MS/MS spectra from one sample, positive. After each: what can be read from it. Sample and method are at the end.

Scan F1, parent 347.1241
> 30 %: 311.103 [C17H15N2O4+ (loss of 2 H2O)], 329.113 [C17H17N2O5+ (loss of H2O)], 347.124 [C17H19N2O6+ (precursor)]. 5–30 %: 255.077 [C14H11N2O3+ (loss of C3H8O3)], 269.092 [C15H13N2O3+ (loss of C2H6O3)], 273.086, 283.108 [C16H15N2O3+ (loss of CH2O2 + H2O)], 293.092 [C17H13N2O3+ (loss of 3 H2O)], 301.118 [C16H17N2O4+ (loss of CH2O2)], 330.117. ≤ 5 %: 130.086, 152.034, 162.054, 178.050, 204.064, 227.082, 231.077, 241.097, 255.112, 257.093, 257.128, 265.097, 267.075, 284.114, 286.200, 287.104, 312.107, 319.129.
ID: Ion C17H19N2O6+, likely [M+H]+ of C17H18N2O6; structure open. (p = 0.90). RT = 3.1 min.
Ranked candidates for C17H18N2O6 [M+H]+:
O=Cc1cc(CCC(=O)O)c(Cc2[nH]c(C=O)cc2CCC(=O)O)[nH]1: 21%
none of these: 79%

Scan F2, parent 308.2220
> 30 %: 308.222 [C18H30NO3+ (precursor)]. 5–30 %: 123.080 [C8H11O+ (loss of C10H19NO2)], 138.091 [C8H12NO+ (loss of C10H18O2)], 164.071 [C9H10NO2+ (loss of C9H20O)], 186.149 [C10H20NO2+ (loss of C8H10O)], 273.185 [C18H25O2+ (loss of H2O + NH3)], 290.211 [C18H28NO2+ (loss of H2O)]. ≤ 5 %: 69.070 [C5H9+], 81.070 [C6H9+], 83.086 [C6H11+], 93.070 [C7H9+], 109.065 [C7H9O+ (loss of C11H21NO2)], 126.091 [C7H12NO+ (loss of C11H18O2)], 136.076 [C8H10NO+ (loss of C10H20O2)], 139.094, 145.101 [C11H13+ (loss of C7H17NO3)], 152.071 [C8H10NO2+ (loss of C10H20O)], 163.112 [C11H15O+ (loss of C7H15NO2)], 165.074, 166.086 [C9H12NO2+ (loss of C9H18O)], 168.139 [C10H18NO+ (loss of C8H12O2)], 182.081 [C9H12NO3+ (loss of C9H18)], 183.085, 198.149 [C11H20NO2+ (loss of C7H10O)], 255.175 [C18H23O+ (loss of 2 H2O + NH3)], 290.136, 291.167, 291.217.
ID: Ion formula C18H30NO3+; adduct and structure open. (p = 0.99). RT = 3.1 min

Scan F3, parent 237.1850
> 30 %: 95.086 [C7H11+ (loss of C8H14O2)], 109.101 [C8H13+ (loss of C7H12O2)], 121.101 [C9H13+ (loss of C6H12O2)], 237.185 [C15H25O2+ (precursor)]. 5–30 %: 55.055 [C4H7+ (loss of C11H18O2)], 67.055 [C5H7+ (loss of C10H18O2)], 69.070 [C5H9+ (loss of C10H16O2)], 79.054 [C6H7+ (loss of C9H18O2)], 81.070 [C6H9+ (loss of C9H16O2)], 83.086 [C6H11+ (loss of C9H14O2)], 95.049 [C6H7O+ (loss of C9H18O)], 97.101 [C7H13+ (loss of C8H12O2)], 107.086 [C8H11+ (loss of C7H14O2)], 109.065 [C7H9O+ (loss of C8H16O)], 123.117 [C9H15+ (loss of C6H10O2)], 135.117 [C10H15+ (loss of C5H10O2)], 137.133 [C10H17+ (loss of C5H8O2)], 149.133 [C11H17+ (loss of C4H8O2)], 159.117 [C12H15+ (loss of C3H10O2)], 163.112 [C11H15O+ (loss of C4H10O)], 177.127 [C12H17O+ (loss of C3H8O)], 177.164 [C13H21+ (loss of C2H4O2)], 181.123 [C11H17O2+ (loss of C4H8)], 201.164 [C15H21+ (loss of 2 H2O)], 219.138, 219.175 [C15H23O+ (loss of H2O)]. ≤ 5 %: 57.070 [C4H9+ (loss of C11H16O2)], 219.080.
ID: Ion C15H25O2+, likely [M+H]+ of C15H24O2; structure open. (p = 0.86). RT = 3.1 min

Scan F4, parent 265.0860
> 30 %: 247.075 [C17H11O2+ (loss of H2O)], 265.084 [C17H13O3+ (precursor)]. 5–30 %: 232.094, 237.091 [C16H13O2+ (loss of CO)], 248.079. ≤ 5 %: 70.066, 81.070, 93.070, 95.085, 101.060, 105.070, 107.049, 107.086, 119.085, 121.065, 145.102, 168.042, 219.080, 223.076, 233.097.
ID: Ion formula C17H13O3+; adduct and structure open. (p = 1.00). RT = 3.1 min

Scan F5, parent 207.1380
> 30 %: 105.070 [C8H9+ (loss of C5H10O2)], 107.085 [C8H11+ (loss of C5H8O2)], 119.086 [C9H11+ (loss of C4H8O2)], 147.117 [C11H15+ (loss of C2H4O2)], 161.132 [C12H17+ (loss of CH2O2)], 189.128 [C13H17O+ (loss of H2O)], 207.138 [C13H19O2+ (precursor)]. 5–30 %: 55.055 [C4H7+ (loss of C9H12O2)], 67.055 [C5H7+ (loss of C8H12O2)], 81.070 [C6H9+ (loss of C7H10O2)], 83.049 [C5H7O+ (loss of C8H12O)], 93.070 [C7H9+ (loss of C6H10O2)], 95.049 [C6H7O+ (loss of C7H12O)], 95.086 [C7H11+ (loss of C6H8O2)], 109.101 [C8H13+ (loss of C5H6O2)], 121.101 [C9H13+ (loss of C4H6O2)], 123.080 [C8H11O+ (loss of C5H8O)], 133.101 [C10H13+ (loss of C3H6O2)], 135.081 [C9H11O+ (loss of C4H8O)], 137.096 [C9H13O+ (loss of C4H6O)], 145.101 [C11H13+ (loss of C2H6O2)], 147.080 [C10H11O+ (loss of C3H8O)], 149.060 [C9H9O2+ (loss of C4H10)], 149.096 [C10H13O+ (loss of C3H6O)], 151.076 [C9H11O2+ (loss of C4H8)], 161.059, 161.096 [C11H13O+ (loss of C2H6O)], 179.143 [C12H19O+ (loss of CO)].
ID: Ion formula C13H19O2+; adduct and structure open. (p = 1.00). RT = 3.1 min

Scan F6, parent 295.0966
> 30 %: 211.075 [C14H11O2+ (loss of C4H4O2)], 253.086 [C16H13O3+ (loss of C2H2O)], 277.086 [C18H13O3+ (loss of H2O)], 295.096 [C18H15O4+ (precursor)]. 5–30 %: 121.028 [C7H5O2+ (loss of C11H10O2)], 249.091 [C17H13O2+ (loss of CH2O2)], 267.102 [C17H15O3+ (loss of CO)], 278.089. ≤ 5 %: 84.081, 107.049, 147.044, 173.060, 201.054, 203.085, 212.078, 221.097 [C16H13O+ (loss of C2H2O3)], 225.091 [C15H13O2+ (loss of C3H2O2)], 231.081, 235.076, 236.082, 252.078, 254.089, 259.075, 268.106, 271.096, 276.232, 277.137, 278.174.
ID: Ion formula C18H15O4+; adduct and structure open. (p = 1.00). RT = 3.1 min

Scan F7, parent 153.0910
> 30 %: 93.070 [C7H9+ (loss of C2H4O2)], 107.086 [C8H11+ (loss of CH2O2)], 135.080 [C9H11O+ (loss of H2O)], 153.091 [C9H13O2+ (precursor)]. 5–30 %: 79.054 [C6H7+ (loss of C3H6O2)], 81.070 [C6H9+ (loss of C3H4O2)], 91.054 [C7H7+ (loss of C2H6O2)], 109.065 [C7H9O+ (loss of C2H4O)], 111.080 [C7H11O+ (loss of C2H2O)], 117.070 [C9H9+ (loss of 2 H2O)], 125.096 [C8H13O+ (loss of CO)], 127.075 [C7H11O2+ (loss of C2H2)]. ≤ 5 %: 55.018 [C3H3O+ (loss of C6H10O)], 55.055 [C4H7+ (loss of C5H6O2)], 56.965, 67.055 [C5H7+ (loss of C4H6O2)], 69.070, 71.013, 83.086, 94.073, 95.049 [C6H7O+ (loss of C3H6O)], 95.085, 97.065 [C6H9O+ (loss of C3H4O)], 97.101 [C7H13+ (loss of C2O2)], 105.070, 108.089, 123.080 [C8H11O+ (loss of CH2O)], 136.084.
ID: Ion formula C9H13O2+; adduct and structure open. (p = 1.00). RT = 3.1 min

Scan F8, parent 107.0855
> 30 %: 79.054 [C6H7+ (loss of C2H4)], 91.054 [C7H7+ (loss of CH4)], 105.070, 107.086 [C8H11+ (precursor)]. 5–30 %: 65.039 [C5H5+ (loss of C3H6)], 95.049, 97.008, 105.045. ≤ 5 %: 53.039, 56.965, 67.054, 80.058, 92.057, 92.062, 94.916.
ID: Ion formula C8H11+; adduct and structure open. (p = 1.00). RT = 3.1 min

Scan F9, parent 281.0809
> 30 %: 219.081 [C16H11O+ (loss of CH2O3)], 237.091 [C16H13O2+ (loss of CO2)], 253.086 [C16H13O3+ (loss of CO)], 263.070 [C17H11O3+ (loss of H2O)]. 5–30 %: 107.049 [C7H7O+ (loss of C10H6O3)], 121.028 [C7H5O2+ (loss of C10H8O2)], 131.049 [C9H7O+ (loss of C8H6O3)], 143.049 [C10H7O+ (loss of C7H6O3)], 144.057 [C10H8O+•], 159.044 [C10H7O2+ (loss of C7H6O2)], 191.086 [C15H11+ (loss of C2H2O4)], 207.081 [C15H11O+ (loss of C2H2O3)], 209.096 [C15H13O+ (loss of C2O3)], 225.091 [C15H13O2+ (loss of C2O2)], 229.077, 235.076 [C16H11O2+ (loss of CH2O2)], 238.095, 254.089, 264.074, 281.080 [C17H13O4+ (precursor)]. ≤ 5 %: 115.054, 181.065 [C13H9O+ (loss of C4H4O3)], 181.101, 194.074, 197.096, 211.076, 218.073, 220.084.
ID: Ion formula C17H13O4+; adduct and structure open. Class: Naphthalenes. (p = 1.00). RT = 3.2 min

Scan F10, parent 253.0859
> 30 %: 207.080 [C15H11O+ (loss of CH2O2)], 225.091 [C15H13O2+ (loss of CO)], 253.086 [C16H13O3+ (precursor)]. 5–30 %: 107.049 [C7H7O+ (loss of C9H6O2)], 131.049 [C9H7O+ (loss of C7H6O2)], 159.044 [C10H7O2+ (loss of C6H6O)], 179.086 [C14H11+ (loss of C2H2O3)], 183.081 [C13H11O+ (loss of C3H2O2)], 197.060 [C13H9O2+ (loss of C3H4O)], 197.096 [C14H13O+ (loss of C2O2)], 210.068 [C14H10O2+•], 211.075 [C14H11O2+ (loss of C2H2O)], 235.075 [C16H11O2+ (loss of H2O)]. ≤ 5 %: 67.018 [C4H3O+ (loss of C12H10O2)], 71.050, 81.070, 93.070, 95.085, 121.028 [C7H5O2+ (loss of C9H8O)], 160.051, 178.078, 182.072, 208.083, 225.055 [C14H9O3+ (loss of C2H4)], 226.095, 229.091, 234.147, 235.131.
ID: Ion formula C16H13O3+; adduct and structure open. (p = 1.00). RT = 3.2 min

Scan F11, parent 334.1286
> 30 %: 225.091 [C15H13O2+ (loss of C2H7NO4)], 253.086 [C16H13O3+ (loss of CH7NO3)], 271.096 [C16H15O4+ (loss of CH5NO2)], 299.092 [C17H15O5+ (loss of H2O + NH3)]. 5–30 %: 257.081 [C15H13O4+ (loss of C2H7NO2)], 272.100, 281.082 [C17H13O4+ (loss of 2 H2O + NH3)], 300.094. ≤ 5 %: 66.073, 70.065, 78.912, 89.115, 125.911, 179.085, 197.096 [C14H13O+ (loss of C3H7NO5)], 207.080, 211.075, 225.068, 226.095, 254.090, 258.084, 299.118, 334.127 [C17H20NO6+ (precursor)].
ID: Ion C17H20NO6+, likely [M+NH4]+ of C17H16O6; structure open. (p = 0.98). RT = 3.2 min.
Ranked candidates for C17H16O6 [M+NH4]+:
O=C(O)Cc1cc(Cc2ccc(O)c(CC(=O)O)c2)ccc1O: 20%
O=C(O)CCc1ccc(O)c(-c2cc(CC(=O)O)ccc2O)c1 (in silico): 4%
none of these: 76%

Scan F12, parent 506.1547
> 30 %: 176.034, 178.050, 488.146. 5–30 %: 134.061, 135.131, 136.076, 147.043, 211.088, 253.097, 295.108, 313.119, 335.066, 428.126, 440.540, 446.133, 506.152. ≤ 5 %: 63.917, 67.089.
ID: Unassigned. RT = 3.2 min

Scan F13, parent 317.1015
> 30 %: 225.091 [C15H13O2+ (loss of C2H4O4)], 253.086 [C16H13O3+ (loss of CH2O2 + H2O)], 257.081 [C15H13O4+ (loss of C2H4O2)], 271.096 [C16H15O4+ (loss of CH2O2)]. 5–30 %: 107.049 [C7H7O+], 112.076, 207.081 [C15H11O+ (loss of C2H6O5)], 211.075 [C14H11O2+ (loss of C3H6O4)], 226.095, 229.084, 229.134, 254.089, 258.083, 272.099, 281.079, 299.090. ≤ 5 %: 133.065, 210.068, 317.104 [C17H17O6+ (precursor)].
ID: Ion C17H17O6+, likely [M+H]+ of C17H16O6; structure open. (p = 0.96). RT = 3.2 min.
Ranked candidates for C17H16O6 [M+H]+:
O=C(O)Cc1cc(Cc2ccc(O)c(CC(=O)O)c2)ccc1O: 10%
CC1(C)OC(CC(=O)O)CC2=C1C(=O)c1c(O)cccc1C2=O: 6%
none of these: 84%

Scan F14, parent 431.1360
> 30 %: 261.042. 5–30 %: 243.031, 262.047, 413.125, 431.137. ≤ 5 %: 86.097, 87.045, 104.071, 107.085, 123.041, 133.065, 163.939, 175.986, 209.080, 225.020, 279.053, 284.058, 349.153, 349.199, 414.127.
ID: Unassigned. RT = 3.2 min

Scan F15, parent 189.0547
> 30 %: 189.054 [C11H9O3+ (precursor)]. 5–30 %: 91.054 [C7H7+ (loss of C4H2O3)], 147.044 [C9H7O2+ (loss of C2H2O)], 147.081, 161.060 [C10H9O2+ (loss of CO)], 161.096, 162.055, 171.118. ≤ 5 %: 65.981, 105.070 [C8H9+ (loss of C3O3)], 107.086, 119.086, 133.064 [C9H9O+ (loss of C2O2)], 133.101, 140.176, 143.086.
ID: Ion formula C11H9O3+; adduct and structure open. (p = 0.98). RT = 3.3 min

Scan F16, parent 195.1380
> 30 %: 81.070 [C6H9+ (loss of C6H10O2)], 93.070 [C7H9+ (loss of C5H10O2)], 95.085 [C7H11+ (loss of C5H8O2)], 135.044, 135.117 [C10H15+ (loss of C2H4O2)], 149.133 [C11H17+ (loss of CH2O2)], 159.117 [C12H15+ (loss of 2 H2O)], 177.128 [C12H17O+ (loss of H2O)], 195.138 [C12H19O2+ (precursor)]. 5–30 %: 56.965, 58.066, 67.055 [C5H7+ (loss of C7H12O2)], 71.050 [C4H7O+ (loss of C8H12O)], 79.054 [C6H7+ (loss of C6H12O2)], 84.960, 85.065 [C5H9O+ (loss of C7H10O)], 97.065 [C6H9O+ (loss of C6H10O)], 102.970, 107.085 [C8H11+ (loss of C4H8O2)], 111.080 [C7H11O+ (loss of C5H8O)], 119.086 [C9H11+ (loss of C3H8O2)], 121.101 [C9H13+ (loss of C3H6O2)], 131.085 [C10H11+ (loss of C2H8O2)], 133.101 [C10H13+ (loss of C2H6O2)], 135.080 [C9H11O+ (loss of C3H8O)], 136.047, 137.096 [C9H13O+ (loss of C3H6O)], 153.055.
ID: Ion formula C12H19O2+; adduct and structure open. (p = 1.00). RT = 3.3 min

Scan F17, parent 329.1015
> 30 %: 199.076 [C13H11O2+ (loss of C5H6O4)], 209.060 [C14H9O2+ (loss of C4H8O4)], 237.091 [C16H13O2+ (loss of C2H4O4)], 239.107 [C16H15O2+ (loss of C2H2O4)], 265.087 [C17H13O3+ (loss of CH2O2 + H2O)], 269.081 [C16H13O4+ (loss of C2H4O2)], 283.096 [C17H15O4+ (loss of CH2O2)], 311.091 [C18H15O5+ (loss of H2O)]. 5–30 %: 86.060, 107.049 [C7H7O+], 117.070 [C9H9+], 145.065 [C10H9O+ (loss of C8H8O5)], 161.060 [C10H9O2+ (loss of C8H8O4)], 189.054 [C11H9O3+ (loss of C7H8O3)], 197.095, 209.095 [C15H13O+ (loss of C3H4O5)], 219.080 [C16H11O+ (loss of C2H6O5)], 221.096 [C16H13O+ (loss of C2H4O5)], 223.075 [C15H11O2+ (loss of C3H6O4)], 238.094, 247.075 [C17H11O2+ (loss of CH6O4)], 270.084, 284.100, 292.227, 293.080 [C18H13O4+ (loss of 2 H2O)], 310.237, 312.095, 329.105 [C18H17O6+ (precursor)].
ID: Ion C18H17O6+, likely [M+H]+ of C18H16O6; structure open. (p = 0.96). RT = 3.3 min

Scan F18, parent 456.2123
> 30 %: 192.102 [C11H14NO2+], 265.118 [C13H17N2O4+ (loss of C11H13NO2)]. 5–30 %: 56.930, 95.086 [C7H11+], 101.074, 104.097, 164.107 [C10H14NO+], 295.759, 315.134 [C17H19N2O4+ (loss of C7H11NO2)], 317.116 [C21H17O3+ (loss of C3H13N3O3)], 420.190, 456.214 [C24H30N3O6+ (precursor)].
ID: Ion formula C24H30N3O6+; adduct and structure open. (p = 0.96). RT = 3.3 min

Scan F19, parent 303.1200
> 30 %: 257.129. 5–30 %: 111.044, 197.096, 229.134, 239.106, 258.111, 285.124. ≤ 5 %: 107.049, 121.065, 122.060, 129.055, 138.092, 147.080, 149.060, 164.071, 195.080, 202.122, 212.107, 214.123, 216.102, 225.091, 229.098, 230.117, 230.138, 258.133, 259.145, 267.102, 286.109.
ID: No confident match or formula. RT = 3.3 min

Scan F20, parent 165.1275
> 30 %: 121.101 [C9H13+ (loss of C2H4O)], 147.117 [C11H15+ (loss of H2O)], 165.127 [C11H17O+ (precursor)]. 5–30 %: 67.055 [C5H7+ (loss of C6H10O)], 79.054 [C6H7+ (loss of C5H10O)], 81.070 [C6H9+ (loss of C5H8O)], 91.054 [C7H7+ (loss of C4H10O)], 93.070 [C7H9+ (loss of C4H8O)], 95.049 [C6H7O+ (loss of C5H10)], 95.086 [C7H11+ (loss of C4H6O)], 97.065 [C6H9O+ (loss of C5H8)], 105.070 [C8H9+ (loss of C3H8O)], 107.085 [C8H11+ (loss of C3H6O)], 109.065 [C7H9O+ (loss of C4H8)], 119.086 [C9H11+ (loss of C2H6O)], 123.080 [C8H11O+ (loss of C3H6)], 123.117 [C9H15+ (loss of C2H2O)], 136.076, 137.079, 137.096 [C9H13O+ (loss of C2H4)]. ≤ 5 %: 56.965, 57.034 [C3H5O+ (loss of C8H12)], 83.049 [C5H7O+ (loss of C6H10)], 109.101 [C8H13+ (loss of C3H4O)], 123.044, 141.978, 147.044, 148.120.
ID: Ion formula C11H17O+; adduct and structure open. Class: Organooxygen compounds. (p = 1.00). RT = 3.3 min

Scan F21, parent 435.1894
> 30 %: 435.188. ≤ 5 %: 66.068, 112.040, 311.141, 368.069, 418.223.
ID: Unknown. RT = 3.3 min

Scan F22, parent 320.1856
> 30 %: 302.175 [C18H24NO3+ (loss of H2O)], 320.186 [C18H26NO4+ (precursor)]. 5–30 %: 239.070, 274.180 [C17H24NO2+ (loss of CH2O2)], 303.179. ≤ 5 %: 84.081, 118.065, 190.086, 191.094, 211.075, 230.154 [C15H20NO+ (loss of C3H6O3)], 258.185.
ID: Ion C18H26NO4+, likely [M+H]+ of C18H25NO4; structure open. (p = 0.74). RT = 3.3 min

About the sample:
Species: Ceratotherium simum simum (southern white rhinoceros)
Mass spectrometer: Q Exactive
Health: healthy
Sex: female
Material: feces
Latitude and longitude as deposited: 32.88 N, 117.23 W
Setting: zoo
Method: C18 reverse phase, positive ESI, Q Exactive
Extract: methanol-water (1:1)
Study: SD Zoo - Rhino fecal samples 2019
